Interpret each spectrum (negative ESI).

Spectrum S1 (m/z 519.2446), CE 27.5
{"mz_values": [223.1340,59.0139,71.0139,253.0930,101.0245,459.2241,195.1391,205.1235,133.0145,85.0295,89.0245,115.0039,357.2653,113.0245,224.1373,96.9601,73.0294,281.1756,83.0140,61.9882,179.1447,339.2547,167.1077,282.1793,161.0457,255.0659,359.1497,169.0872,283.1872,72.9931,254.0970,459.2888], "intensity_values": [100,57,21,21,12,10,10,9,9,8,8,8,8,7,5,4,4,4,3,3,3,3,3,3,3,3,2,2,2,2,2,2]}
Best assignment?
Ion formula C24H39O12-; adduct and structure open.
Assigned peaks: 459.2241 C22H35O10- (C2H4O2 lost); 357.2653 C20H37O5- (C4H2O7 lost); 253.0930 C9H17O8-; 223.1340 C13H19O3-; 205.1235 C13H17O2-; 195.1391 C12H19O2-; 133.0145 C4H5O5-; 115.0039 C4H3O4-; 113.0245 C5H5O3-; 101.0245 C4H5O3-; 89.0245 C3H5O3-; 85.0295 C4H5O2-; 73.0294 C3H5O2-; 71.0139 C3H3O2-; 59.0139 C2H3O2-

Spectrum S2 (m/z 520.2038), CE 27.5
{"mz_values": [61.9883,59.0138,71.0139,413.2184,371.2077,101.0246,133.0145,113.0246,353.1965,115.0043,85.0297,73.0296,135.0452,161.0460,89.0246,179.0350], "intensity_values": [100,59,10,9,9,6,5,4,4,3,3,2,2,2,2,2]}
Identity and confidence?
The ion is best explained as C22H34NO13-.
Assigned peaks: 413.2184 C21H33O8- (CHNO5 lost); 371.2077 C19H31O7- (C3H3NO6 lost); 133.0145 C4H5O5-; 113.0246 C5H5O3-; 101.0246 C4H5O3-; 71.0139 C3H3O2-; 59.0138 C2H3O2-

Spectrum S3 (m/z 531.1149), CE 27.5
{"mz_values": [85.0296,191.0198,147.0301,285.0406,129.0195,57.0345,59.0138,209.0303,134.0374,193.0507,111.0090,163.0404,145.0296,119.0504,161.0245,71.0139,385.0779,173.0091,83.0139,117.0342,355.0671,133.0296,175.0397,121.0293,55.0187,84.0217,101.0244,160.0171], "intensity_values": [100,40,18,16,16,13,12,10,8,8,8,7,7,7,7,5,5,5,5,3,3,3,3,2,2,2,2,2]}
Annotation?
Ion C25H23O13-, likely [M-H]- of C25H24O13; structure open. Class: Organooxygen compounds.
Assigned peaks: 385.0779 C16H17O11- (C9H6O2 lost); 285.0406 C15H9O6-; 209.0303 C6H9O8-; 193.0507 C10H9O4-; 191.0198 C6H7O7-; 173.0091 C6H5O6-; 163.0404 C9H7O3-; 161.0245 C9H5O3-; 147.0301 C5H7O5-; 145.0296 C9H5O2-; 129.0195 C5H5O4-; 119.0504 C8H7O-; 111.0090 C5H3O3-; 85.0296 C4H5O2-; 83.0139 C4H3O2-; 71.0139 C3H3O2-; 59.0138 C2H3O2-; 57.0345 C3H5O-

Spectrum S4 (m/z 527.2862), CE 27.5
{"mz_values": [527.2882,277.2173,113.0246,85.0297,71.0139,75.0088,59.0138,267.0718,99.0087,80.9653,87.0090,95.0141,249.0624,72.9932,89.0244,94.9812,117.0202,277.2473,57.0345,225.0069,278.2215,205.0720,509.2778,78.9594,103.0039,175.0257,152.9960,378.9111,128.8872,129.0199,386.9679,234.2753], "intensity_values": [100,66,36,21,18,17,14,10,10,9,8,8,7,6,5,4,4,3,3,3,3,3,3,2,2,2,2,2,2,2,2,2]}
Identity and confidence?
Ion C27H43O10-, likely [M-H]- of C27H44O10; structure open.
Assigned peaks: 527.2882 C27H43O10- (precursor); 277.2173 C18H29O2-; 249.0624 C9H13O8-; 205.0720 C8H13O6-; 117.0202 C4H5O4-; 113.0246 C5H5O3-; 99.0087 C4H3O3-; 95.0141 C5H3O2-; 89.0244 C3H5O3-; 87.0090 C3H3O3-; 85.0297 C4H5O2-; 75.0088 C2H3O3-; 72.9932 C2HO3-; 71.0139 C3H3O2-; 59.0138 C2H3O2-; 57.0345 C3H5O-
Candidates for C27H44O10 [M-H]-, with the chance of each: 0.15 CCC=CCC=CCC=CCCCCCCCC(=O)OCC(O)COC1OC(C(=O)O)C(O)C(O)C1O (in silico); 0.03 CCC=CCC=CCC=CCCCCCCCC(=O)OCC(CO)OC1OC(C(=O)O)C(O)C(O)C1O (in silico); 0.82 something else

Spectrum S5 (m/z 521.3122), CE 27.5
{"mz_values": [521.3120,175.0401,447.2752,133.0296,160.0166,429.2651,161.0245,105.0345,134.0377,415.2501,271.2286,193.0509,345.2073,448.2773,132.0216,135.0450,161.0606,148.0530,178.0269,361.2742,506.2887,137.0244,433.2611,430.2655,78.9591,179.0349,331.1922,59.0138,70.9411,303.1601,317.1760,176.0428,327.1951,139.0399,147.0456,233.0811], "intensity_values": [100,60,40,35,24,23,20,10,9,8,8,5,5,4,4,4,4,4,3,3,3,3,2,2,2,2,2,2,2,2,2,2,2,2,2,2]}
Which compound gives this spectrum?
Ion formula C29H45O8-; adduct and structure open. Class: Cinnamic acids and derivatives.
Assigned peaks: 521.3120 C29H45O8- (precursor); 447.2752 C26H39O6- (C3H6O2 lost); 433.2611 C25H37O6- (C4H8O2 lost); 429.2651 C26H37O5- (C3H8O3 lost); 415.2501 C25H35O5- (C4H10O3 lost); 345.2073 C21H29O4- (C8H16O4 lost); 271.2286 C16H31O3-; 193.0509 C10H9O4-; 175.0401 C10H7O3-; 161.0606 C10H9O2-; 161.0245 C9H5O3-; 137.0244 C7H5O3-; 135.0450 C8H7O2-; 134.0377 C8H6O2-•; 133.0296 C8H5O2-; 105.0345 C7H5O-

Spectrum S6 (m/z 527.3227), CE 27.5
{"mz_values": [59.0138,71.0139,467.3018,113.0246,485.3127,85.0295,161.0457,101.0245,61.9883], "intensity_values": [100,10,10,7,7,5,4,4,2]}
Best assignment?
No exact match. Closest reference: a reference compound, CC1(O)CC23CCC4C(C)(C)C(OC5OC(CO)C(O)C(O)C5O)CCC4(C)C2CCC1C3 ([M+HCOO]- 513.3069), shifted by +14.0157 (+CH2). That gives C27H46O7 ([M+HCOO]-). Probably one more CH2 (methylated form or homolog); the site is not known.
Assigned peaks: 467.3018 C26H43O7- (C2H4O2 lost); 161.0457 C6H9O5-; 113.0246 C5H5O3-; 101.0245 C4H5O3-; 85.0295 C4H5O2-; 71.0139 C3H3O2-; 59.0138 C2H3O2-

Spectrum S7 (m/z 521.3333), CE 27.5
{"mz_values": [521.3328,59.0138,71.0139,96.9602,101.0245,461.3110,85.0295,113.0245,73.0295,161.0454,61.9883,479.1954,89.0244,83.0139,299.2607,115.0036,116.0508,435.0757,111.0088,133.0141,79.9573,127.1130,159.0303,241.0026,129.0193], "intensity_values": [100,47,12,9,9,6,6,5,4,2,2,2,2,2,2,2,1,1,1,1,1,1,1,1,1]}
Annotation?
Ion formula C26H49O10-; adduct and structure open.
Assigned peaks: 521.3328 C26H49O10- (precursor); 161.0454 C6H9O5-; 113.0245 C5H5O3-; 101.0245 C4H5O3-; 89.0244 C3H5O3-; 85.0295 C4H5O2-; 73.0295 C3H5O2-; 71.0139 C3H3O2-; 59.0138 C2H3O2-

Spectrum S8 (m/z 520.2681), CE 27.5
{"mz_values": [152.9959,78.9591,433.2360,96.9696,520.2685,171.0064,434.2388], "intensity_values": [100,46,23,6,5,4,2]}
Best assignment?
Ion C24H43NO9P-, likely [M-H]- of C24H44NO9P; structure open. Class: Glycerophospholipids.
Assigned peaks: 520.2685 C24H43NO9P- (precursor); 433.2360 C21H38O7P- (C3H5NO2 lost); 171.0064 C3H8O6P-; 152.9959 C3H6O5P-; 96.9696 H2O4P-; 78.9591 O3P-

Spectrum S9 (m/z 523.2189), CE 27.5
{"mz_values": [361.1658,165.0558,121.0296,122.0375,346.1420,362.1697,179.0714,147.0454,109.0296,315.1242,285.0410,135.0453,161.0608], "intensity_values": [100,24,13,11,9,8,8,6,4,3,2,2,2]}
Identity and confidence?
Ion C26H35O11-, likely [M-H]- of C26H36O11; structure open. Class: Lignan glycosides.
Assigned peaks: 361.1658 C20H25O6- (C6H10O5 lost); 179.0714 C10H11O3-; 165.0558 C9H9O3-; 147.0454 C9H7O2-; 122.0375 C7H6O2-•; 121.0296 C7H5O2-
Candidates for C26H36O11 [M-H]-, with the chance of each: 0.24 COc1cc(CC(CO)C(CO)Cc2ccc(OC3OC(CO)C(O)C(O)C3O)c(OC)c2)ccc1O; 0.05 Secoisolariciresinol monoglucoside, COc1cc(CC(CO)C(COC2OC(CO)C(O)C(O)C2O)Cc2ccc(O)c(OC)c2)ccc1O; 0.71 something else

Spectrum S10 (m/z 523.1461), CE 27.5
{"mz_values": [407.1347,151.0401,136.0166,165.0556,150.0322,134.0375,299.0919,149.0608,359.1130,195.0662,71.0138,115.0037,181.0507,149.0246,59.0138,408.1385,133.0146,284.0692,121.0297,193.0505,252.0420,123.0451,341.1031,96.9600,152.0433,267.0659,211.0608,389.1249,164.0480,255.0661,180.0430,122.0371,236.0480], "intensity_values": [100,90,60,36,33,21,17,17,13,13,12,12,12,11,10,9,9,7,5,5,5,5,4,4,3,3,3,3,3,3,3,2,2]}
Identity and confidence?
Ion C24H27O13-, likely [M-H]- of C24H28O13; structure open.
Assigned peaks: 407.1347 C20H23O9- (C4H4O4 lost); 341.1031 C19H17O6- (C5H10O7 lost); 195.0662 C10H11O4-; 193.0505 C10H9O4-; 181.0507 C9H9O4-; 165.0556 C9H9O3-; 151.0401 C8H7O3-; 150.0322 C8H6O3-•; 149.0608 C9H9O2-; 149.0246 C8H5O3-; 136.0166 C7H4O3-•; 134.0375 C8H6O2-•; 133.0146 C4H5O5-; 123.0451 C7H7O2-; 121.0297 C7H5O2-; 115.0037 C4H3O4-; 71.0138 C3H3O2-; 59.0138 C2H3O2-

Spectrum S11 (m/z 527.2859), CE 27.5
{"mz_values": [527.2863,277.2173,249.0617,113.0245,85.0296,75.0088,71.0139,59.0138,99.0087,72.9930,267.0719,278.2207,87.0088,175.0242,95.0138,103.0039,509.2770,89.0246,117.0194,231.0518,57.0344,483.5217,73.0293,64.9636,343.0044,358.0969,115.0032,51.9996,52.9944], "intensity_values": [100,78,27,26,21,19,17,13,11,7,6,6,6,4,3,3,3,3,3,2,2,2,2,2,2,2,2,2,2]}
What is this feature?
Ion formula C27H43O10-; adduct and structure open.
Assigned peaks: 527.2863 C27H43O10- (precursor); 277.2173 C18H29O2-; 267.0719 C9H15O9-; 249.0617 C9H13O8-; 113.0245 C5H5O3-; 99.0087 C4H3O3-; 95.0138 C5H3O2-; 87.0088 C3H3O3-; 85.0296 C4H5O2-; 75.0088 C2H3O3-; 72.9930 C2HO3-; 71.0139 C3H3O2-; 59.0138 C2H3O2-

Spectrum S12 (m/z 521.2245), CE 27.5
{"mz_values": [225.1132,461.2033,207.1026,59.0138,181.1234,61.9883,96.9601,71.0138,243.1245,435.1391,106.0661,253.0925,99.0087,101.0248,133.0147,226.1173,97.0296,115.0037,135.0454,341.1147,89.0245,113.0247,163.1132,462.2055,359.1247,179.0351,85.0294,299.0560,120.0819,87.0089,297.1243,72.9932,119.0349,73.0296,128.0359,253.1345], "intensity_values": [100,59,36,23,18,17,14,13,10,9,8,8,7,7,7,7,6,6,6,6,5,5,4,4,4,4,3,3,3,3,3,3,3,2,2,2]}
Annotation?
Ion formula C23H37O13-; adduct and structure open.
Assigned peaks: 461.2033 C21H33O11- (C2H4O2 lost); 243.1245 C12H19O5-; 225.1132 C12H17O4-; 207.1026 C12H15O3-; 181.1234 C11H17O2-; 163.1132 C11H15O-; 135.0454 C8H7O2-; 133.0147 C4H5O5-; 115.0037 C4H3O4-; 113.0247 C5H5O3-; 101.0248 C4H5O3-; 99.0087 C4H3O3-; 97.0296 C5H5O2-; 89.0245 C3H5O3-; 71.0138 C3H3O2-; 59.0138 C2H3O2-

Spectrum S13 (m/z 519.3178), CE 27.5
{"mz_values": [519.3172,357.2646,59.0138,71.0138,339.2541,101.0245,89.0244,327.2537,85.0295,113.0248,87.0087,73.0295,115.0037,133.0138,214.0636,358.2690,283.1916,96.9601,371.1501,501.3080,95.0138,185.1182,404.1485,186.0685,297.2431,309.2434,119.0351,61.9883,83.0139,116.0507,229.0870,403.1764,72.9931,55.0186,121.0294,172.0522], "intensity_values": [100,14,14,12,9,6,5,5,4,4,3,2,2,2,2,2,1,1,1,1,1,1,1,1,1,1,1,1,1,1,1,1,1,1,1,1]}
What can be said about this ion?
Ion C26H47O10-, likely [M-H]- of C26H48O10; structure open.
Assigned peaks: 519.3172 C26H47O10- (precursor); 501.3080 C26H45O9- (H2O lost); 357.2646 C20H37O5- (C6H10O5 lost); 339.2541 C20H35O4- (C6H12O6 lost); 309.2434 C19H33O3-; 283.1916 C16H27O4-; 229.0870 C14H13O3-; 214.0636 C13H10O3-•; 185.1182 C10H17O3-; 133.0138 C4H5O5-; 121.0294 C7H5O2-; 119.0351 C4H7O4-; 115.0037 C4H3O4-; 113.0248 C5H5O3-; 101.0245 C4H5O3-; 95.0138 C5H3O2-; 89.0244 C3H5O3-; 87.0087 C3H3O3-; 85.0295 C4H5O2-; 83.0139 C4H3O2-; 73.0295 C3H5O2-; 72.9931 C2HO3-; 71.0138 C3H3O2-; 59.0138 C2H3O2-; 55.0186 C3H3O-

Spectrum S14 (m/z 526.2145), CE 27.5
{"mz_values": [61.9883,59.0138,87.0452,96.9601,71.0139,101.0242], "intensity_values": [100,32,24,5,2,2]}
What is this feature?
Formula only (level 4): ion C21H36NO14-; adduct uncertain.
Assigned peaks: 87.0452 C4H7O2-; 59.0138 C2H3O2-

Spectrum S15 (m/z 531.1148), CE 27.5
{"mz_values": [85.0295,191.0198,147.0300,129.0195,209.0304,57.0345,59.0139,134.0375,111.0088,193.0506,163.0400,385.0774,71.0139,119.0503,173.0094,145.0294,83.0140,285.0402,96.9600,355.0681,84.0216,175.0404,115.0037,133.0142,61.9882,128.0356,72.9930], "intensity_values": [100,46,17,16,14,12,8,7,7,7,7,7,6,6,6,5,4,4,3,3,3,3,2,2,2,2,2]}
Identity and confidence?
Ion C25H23O13-, likely [M-H]- of C25H24O13; structure open. Class: Organooxygen compounds.
Assigned peaks: 209.0304 C6H9O8-; 193.0506 C10H9O4-; 191.0198 C6H7O7-; 173.0094 C6H5O6-; 163.0400 C9H7O3-; 147.0300 C5H7O5-; 145.0294 C9H5O2-; 129.0195 C5H5O4-; 119.0503 C8H7O-; 111.0088 C5H3O3-; 85.0295 C4H5O2-; 71.0139 C3H3O2-; 59.0139 C2H3O2-; 57.0345 C3H5O-

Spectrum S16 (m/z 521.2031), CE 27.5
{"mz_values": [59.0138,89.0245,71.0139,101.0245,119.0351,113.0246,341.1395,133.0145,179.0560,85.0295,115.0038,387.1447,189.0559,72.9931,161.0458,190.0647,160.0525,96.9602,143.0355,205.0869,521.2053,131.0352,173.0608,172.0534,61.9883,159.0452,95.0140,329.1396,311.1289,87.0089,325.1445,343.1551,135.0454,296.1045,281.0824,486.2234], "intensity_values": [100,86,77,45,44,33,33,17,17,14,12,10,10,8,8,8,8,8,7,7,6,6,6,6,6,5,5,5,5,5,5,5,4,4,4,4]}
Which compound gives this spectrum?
Ion C26H33O11-, likely [M-H]- of C26H34O11; structure open. Class: Lignan glycosides.
Assigned peaks: 521.2053 C26H33O11- (precursor); 343.1551 C20H23O5- (C6H10O6 lost); 341.1395 C20H21O5- (C6H12O6 lost); 329.1396 C19H21O5- (C7H12O6 lost); 325.1445 C20H21O4- (C6H12O7 lost); 311.1289 C19H19O4-; 205.0869 C12H13O3-; 189.0559 C11H9O3-; 179.0560 C6H11O6-; 173.0608 C11H9O2-; 161.0458 C6H9O5-; 159.0452 C10H7O2-; 143.0355 C6H7O4-; 135.0454 C8H7O2-; 133.0145 C4H5O5-; 131.0352 C5H7O4-; 119.0351 C4H7O4-; 115.0038 C4H3O4-; 113.0246 C5H5O3-; 101.0245 C4H5O3-; 95.0140 C5H3O2-; 89.0245 C3H5O3-; 87.0089 C3H3O3-; 85.0295 C4H5O2-; 72.9931 C2HO3-; 71.0139 C3H3O2-; 59.0138 C2H3O2-

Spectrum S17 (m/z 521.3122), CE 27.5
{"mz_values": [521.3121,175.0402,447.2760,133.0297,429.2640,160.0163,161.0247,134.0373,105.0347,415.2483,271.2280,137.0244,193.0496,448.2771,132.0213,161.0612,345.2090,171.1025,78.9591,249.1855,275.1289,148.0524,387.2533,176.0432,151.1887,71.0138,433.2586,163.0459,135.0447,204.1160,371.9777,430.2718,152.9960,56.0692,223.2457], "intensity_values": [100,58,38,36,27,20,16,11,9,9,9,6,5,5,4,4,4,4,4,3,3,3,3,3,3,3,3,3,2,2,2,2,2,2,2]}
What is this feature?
Ion formula C29H45O8-; adduct and structure open. Class: Cinnamic acids and derivatives.
Assigned peaks: 521.3121 C29H45O8- (precursor); 447.2760 C26H39O6- (C3H6O2 lost); 345.2090 C21H29O4- (C8H16O4 lost); 275.1289 C16H19O4-; 271.2280 C16H31O3-; 175.0402 C10H7O3-; 171.1025 C9H15O3-; 161.0612 C10H9O2-; 161.0247 C9H5O3-; 137.0244 C7H5O3-; 135.0447 C8H7O2-; 134.0373 C8H6O2-•; 133.0297 C8H5O2-; 105.0347 C7H5O-; 71.0138 C3H3O2-

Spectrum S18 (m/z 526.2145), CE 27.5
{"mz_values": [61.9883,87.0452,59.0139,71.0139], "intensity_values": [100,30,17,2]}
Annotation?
Precursor ion composition C21H36NO14-; no structure assigned.
Assigned peaks: 87.0452 C4H7O2-; 59.0139 C2H3O2-

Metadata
Organism listed for the study: Raphanus sativus
Instrument: Q Exactive
Title: Reference metabolome of Raphanus sativus, several tissues, redundant spectra removed
